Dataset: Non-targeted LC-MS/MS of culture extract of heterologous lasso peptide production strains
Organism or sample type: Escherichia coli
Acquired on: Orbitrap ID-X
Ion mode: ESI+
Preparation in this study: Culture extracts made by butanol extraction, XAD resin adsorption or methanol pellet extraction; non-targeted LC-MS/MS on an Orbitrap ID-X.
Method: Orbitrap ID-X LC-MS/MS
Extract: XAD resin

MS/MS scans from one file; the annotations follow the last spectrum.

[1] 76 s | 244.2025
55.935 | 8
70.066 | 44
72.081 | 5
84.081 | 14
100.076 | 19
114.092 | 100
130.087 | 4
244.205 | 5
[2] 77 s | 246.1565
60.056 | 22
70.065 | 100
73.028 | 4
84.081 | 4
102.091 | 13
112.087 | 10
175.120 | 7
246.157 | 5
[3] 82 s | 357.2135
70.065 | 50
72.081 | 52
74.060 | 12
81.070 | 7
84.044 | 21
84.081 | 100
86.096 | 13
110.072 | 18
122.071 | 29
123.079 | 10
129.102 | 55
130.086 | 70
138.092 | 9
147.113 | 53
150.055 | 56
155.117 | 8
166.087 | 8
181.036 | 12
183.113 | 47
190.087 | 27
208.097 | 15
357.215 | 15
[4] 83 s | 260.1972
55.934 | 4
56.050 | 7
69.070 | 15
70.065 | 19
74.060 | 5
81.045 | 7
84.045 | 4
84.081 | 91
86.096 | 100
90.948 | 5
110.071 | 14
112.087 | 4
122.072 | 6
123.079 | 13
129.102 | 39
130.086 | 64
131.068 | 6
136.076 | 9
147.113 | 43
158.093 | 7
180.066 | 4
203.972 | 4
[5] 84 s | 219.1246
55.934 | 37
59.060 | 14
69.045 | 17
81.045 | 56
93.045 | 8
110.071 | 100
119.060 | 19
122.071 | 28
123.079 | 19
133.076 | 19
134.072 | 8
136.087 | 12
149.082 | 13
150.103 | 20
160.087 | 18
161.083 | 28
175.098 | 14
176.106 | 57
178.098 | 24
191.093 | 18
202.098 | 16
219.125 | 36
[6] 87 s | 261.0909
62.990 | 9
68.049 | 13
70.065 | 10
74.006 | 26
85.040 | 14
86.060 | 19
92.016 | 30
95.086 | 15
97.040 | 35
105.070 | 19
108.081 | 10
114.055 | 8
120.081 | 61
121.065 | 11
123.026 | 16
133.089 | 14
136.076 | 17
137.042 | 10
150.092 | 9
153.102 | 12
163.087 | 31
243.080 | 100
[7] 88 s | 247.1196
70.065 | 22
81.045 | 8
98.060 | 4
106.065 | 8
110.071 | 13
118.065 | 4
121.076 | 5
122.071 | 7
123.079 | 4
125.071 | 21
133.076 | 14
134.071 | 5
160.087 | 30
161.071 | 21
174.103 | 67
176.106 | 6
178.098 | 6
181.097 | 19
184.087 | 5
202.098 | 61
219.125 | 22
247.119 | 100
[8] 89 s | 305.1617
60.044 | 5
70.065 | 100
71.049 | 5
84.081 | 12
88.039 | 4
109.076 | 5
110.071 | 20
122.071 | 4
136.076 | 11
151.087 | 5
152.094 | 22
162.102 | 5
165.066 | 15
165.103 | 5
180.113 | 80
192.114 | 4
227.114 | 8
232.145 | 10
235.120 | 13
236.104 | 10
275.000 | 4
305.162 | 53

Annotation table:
1 (244.2025): Ion formula C12H26N3O2+; adduct and structure open.
Peak assignments: m/z 70.066 C4H8N+; m/z 72.081 C4H10N+; m/z 84.081 C5H10N+; m/z 100.076 C5H10NO+; m/z 114.092 C6H12NO+; m/z 244.205 C12H26N3O2+ (precursor)
2 (246.1565): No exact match. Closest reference: 2-(2-amino-5-carbamimidamidopentanamido)-3-methylpentanoic acid, CCC(C)C(NC(=O)C(N)CCCN=C(N)N)C(=O)O ([M+H]+ 288.2030), shifted by -42.0470 (-C3H6). 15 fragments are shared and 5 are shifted. Likely C9H19N5O3, observed as [M+H]+. The scaffold is a hypothesis.
Peak assignments: m/z 70.065 C4H8N+; m/z 84.081 C5H10N+; m/z 112.087 C5H10N3+; m/z 175.120 C6H15N4O2+; m/z 246.157 C9H20N5O3+ (precursor)
3 (357.2135): Ion formula C16H29N4O5+; adduct and structure open. Likely class: Polypeptides.
Peak assignments: m/z 70.065 C4H8N+; m/z 72.081 C4H10N+; m/z 74.060 C3H8NO+; m/z 81.070 C6H9+; m/z 84.044 C4H6NO+; m/z 84.081 C5H10N+; m/z 86.096 C5H12N+; m/z 110.072 C5H8N3+; m/z 122.071 C6H8N3+; m/z 129.102 C6H13N2O+; m/z 130.086 C6H12NO2+; m/z 138.092 C8H12NO+; m/z 147.113 C6H15N2O2+; m/z 150.055 C8H8NO2+; m/z 155.117 C8H15N2O+; m/z 166.087 C9H12NO2+; m/z 181.036 C6H5N4O3+; m/z 183.113 C9H15N2O2+; m/z 190.087 C11H12NO2+; m/z 208.097 C11H14NO3+; m/z 357.215 C16H29N4O5+ (precursor)
4 (260.1972): Ion formula C12H26N3O3+; adduct and structure open. Likely class: Carboxylic acids and derivatives.
Peak assignments: m/z 56.050 C3H6N+; m/z 69.070 C5H9+; m/z 70.065 C4H8N+; m/z 74.060 C3H8NO+; m/z 81.045 C4H5N2+; m/z 84.045 C4H6NO+; m/z 84.081 C5H10N+; m/z 86.096 C5H12N+; m/z 110.071 C5H8N3+; m/z 112.087 C5H10N3+; m/z 122.072 C6H8N3+; m/z 123.079 C6H9N3+•; m/z 129.102 C6H13N2O+; m/z 130.086 C6H12NO2+; m/z 136.076 C8H10NO+; m/z 147.113 C6H15N2O2+; m/z 158.093 C6H12N3O2+
5 (219.1246): Best ion formula, uncertain: C11H15N4O+.
Peak assignments: m/z 59.060 C2H7N2+; m/z 69.045 C3H5N2+; m/z 81.045 C4H5N2+; m/z 93.045 C5H5N2+; m/z 110.071 C5H8N3+; m/z 119.060 C7H7N2+; m/z 122.071 C6H8N3+; m/z 123.079 C6H9N3+•; m/z 134.072 C7H8N3+; m/z 136.087 C7H10N3+; m/z 149.082 C7H9N4+; m/z 150.103 C8H12N3+; m/z 160.087 C9H10N3+; m/z 161.083 C8H9N4+; m/z 175.098 C9H11N4+; m/z 178.098 C9H12N3O+; m/z 191.093 C9H11N4O+; m/z 202.098 C11H12N3O+; m/z 219.125 C11H15N4O+ (precursor)
6 (261.0909): Ion C10H17N2O4S+, likely [M+H]+ of C10H16N2O4S; structure open.
Peak assignments: m/z 62.990 CH3OS+; m/z 68.049 C4H6N+; m/z 70.065 C4H8N+; m/z 74.006 C2H4NS+; m/z 85.040 C3H5N2O+; m/z 86.060 C4H8NO+; m/z 92.016 C2H6NOS+; m/z 95.086 C7H11+; m/z 97.040 C4H5N2O+; m/z 105.070 C8H9+; m/z 108.081 C7H10N+; m/z 114.055 C5H8NO2+; m/z 120.081 C8H10N+; m/z 121.065 C8H9O+; m/z 123.026 C7H7S+; m/z 136.076 C8H10NO+; m/z 137.042 C8H9S+; m/z 150.092 C9H12NO+; m/z 153.102 C8H13N2O+; m/z 163.087 C9H11N2O+; m/z 243.080 C10H15N2O3S+
Ranked candidates for C10H16N2O4S [M+H]+: Biotin sulfoxide, O=C(O)CCCCC1C2NC(=O)NC2C[S+]1[O-] (0.42); O=C(O)CCCCC1SC(O)C2NC(=O)NC12 (0.04); O=C(O)CCCCC1SCC2NC(=O)NC21O (0.04); none of these (0.50)
7 (247.1196): Ion C12H15N4O2+, likely [M+H]+ of C12H14N4O2; structure open.
Peak assignments: m/z 70.065 C4H8N+; m/z 81.045 C4H5N2+; m/z 98.060 C5H8NO+; m/z 106.065 C7H8N+; m/z 110.071 C5H8N3+; m/z 118.065 C8H8N+; m/z 121.076 C7H9N2+; m/z 122.071 C6H8N3+; m/z 125.071 C6H9N2O+; m/z 134.071 C7H8N3+; m/z 160.087 C9H10N3+; m/z 161.071 C9H9N2O+; m/z 174.103 C10H12N3+; m/z 178.098 C9H12N3O+; m/z 181.097 C9H13N2O2+; m/z 184.087 C11H10N3+; m/z 202.098 C11H12N3O+; m/z 219.125 C11H15N4O+; m/z 247.119 C12H15N4O2+ (precursor)
8 (305.1617): Best ion formula, uncertain: C15H21N4O3+.
Peak assignments: m/z 60.044 C2H6NO+; m/z 70.065 C4H8N+; m/z 71.049 C4H7O+; m/z 84.081 C5H10N+; m/z 88.039 C3H6NO2+; m/z 109.076 C6H9N2+; m/z 110.071 C5H8N3+; m/z 122.071 C6H8N3+; m/z 136.076 C8H10NO+; m/z 151.087 C8H11N2O+; m/z 152.094 C8H12N2O+•; m/z 162.102 C9H12N3+; m/z 165.066 C8H9N2O2+; m/z 165.103 C9H13N2O+; m/z 180.113 C9H14N3O+; m/z 192.114 C10H14N3O+; m/z 227.114 C9H15N4O3+; m/z 232.145 C13H18N3O+; m/z 235.120 C11H15N4O2+; m/z 236.104 C11H14N3O3+; m/z 305.162 C15H21N4O3+ (precursor)
